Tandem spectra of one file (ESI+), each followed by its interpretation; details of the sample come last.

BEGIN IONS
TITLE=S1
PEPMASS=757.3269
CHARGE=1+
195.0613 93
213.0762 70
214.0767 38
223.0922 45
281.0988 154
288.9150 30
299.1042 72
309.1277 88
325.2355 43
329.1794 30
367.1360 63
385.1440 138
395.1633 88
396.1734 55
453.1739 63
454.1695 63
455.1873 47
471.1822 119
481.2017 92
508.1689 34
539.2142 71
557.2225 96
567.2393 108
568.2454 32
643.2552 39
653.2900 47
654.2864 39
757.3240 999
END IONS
Ion C34H54NaO17+, likely [M+Na]+ of C34H54O17; structure open. Estimated probability 0.91. Retention 4.9 min.
Structure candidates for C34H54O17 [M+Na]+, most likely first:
  CCOC(=O)CC(C)OC(=O)CC(C)OC(=O)CC(C)OC(=O)CC(C)OC(=O)CC(C)OC(=O)CC(C)OC(=O)CC(C)OC(=O)CC(C)O (in silico) 0.13
  CC(CC(=O)O)OC(=O)CC(C)OC(=O)CC(C)OC(=O)CC(C)OC(=O)CC(C)OC(=O)CC(C)OC(=O)CC(C)OC(=O)CC(O)C(C)C (in silico) 0.06
  something else 0.81
Fragment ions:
  195.0613 C8H12NaO4+
  213.0762 C10H13O5+
  223.0922 C10H16NaO4+
  329.1794 C13H29O9+
  757.3240 C34H54NaO17+ precursor

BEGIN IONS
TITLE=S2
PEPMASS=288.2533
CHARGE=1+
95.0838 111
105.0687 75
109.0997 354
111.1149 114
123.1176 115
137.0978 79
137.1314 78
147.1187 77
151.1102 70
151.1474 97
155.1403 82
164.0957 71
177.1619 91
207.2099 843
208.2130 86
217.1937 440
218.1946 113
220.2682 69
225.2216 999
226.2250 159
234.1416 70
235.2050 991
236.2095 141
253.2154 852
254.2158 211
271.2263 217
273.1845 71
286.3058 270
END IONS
Ion C16H34NO3+, likely [M+NH4]+ of C16H30O3; structure open. Estimated probability 0.95. Retention 5.3 min.
Fragment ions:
  95.0838 C7H11+ loss of C9H23NO3
  105.0687 C8H9+ loss of C8H25NO3
  109.0997 C8H13+ loss of C8H21NO3
  111.1149 C8H15+ loss of C8H19NO3
  123.1176 C9H15+ loss of C7H19NO3
  137.0978 C9H13O+ loss of C7H21NO2
  137.1314 C10H17+ loss of C6H17NO3
  151.1102 C10H15O+ loss of C6H19NO2
  151.1474 C11H19+ loss of C5H15NO3
  177.1619 C13H21+ loss of C3H13NO3
  207.2099 C15H27+ loss of CH7NO3
  217.1937 C16H25+ loss of H9NO3
  225.2216 C15H29O+ loss of CH5NO2
  235.2050 C16H27O+ loss of 2 H2O + NH3
  253.2154 C16H29O2+ loss of H2O + NH3
  271.2263 C16H31O3+ loss of NH3

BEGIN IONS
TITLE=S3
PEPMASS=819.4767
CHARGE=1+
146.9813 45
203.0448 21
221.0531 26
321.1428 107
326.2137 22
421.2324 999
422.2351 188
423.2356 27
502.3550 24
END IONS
Ion formula C36H78NaO14P2+; adduct and structure open. Class: Organic phosphoric acids and derivatives. Estimated probability 0.99. Retention 5.7 min.

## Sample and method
Sample origin: Cyanobacteria
Instrument: maXis
Preparation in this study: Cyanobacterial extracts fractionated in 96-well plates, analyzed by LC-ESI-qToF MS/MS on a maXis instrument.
Method: LC-ESI-qToF MS/MS, maXis
Project: Cyanobacteria
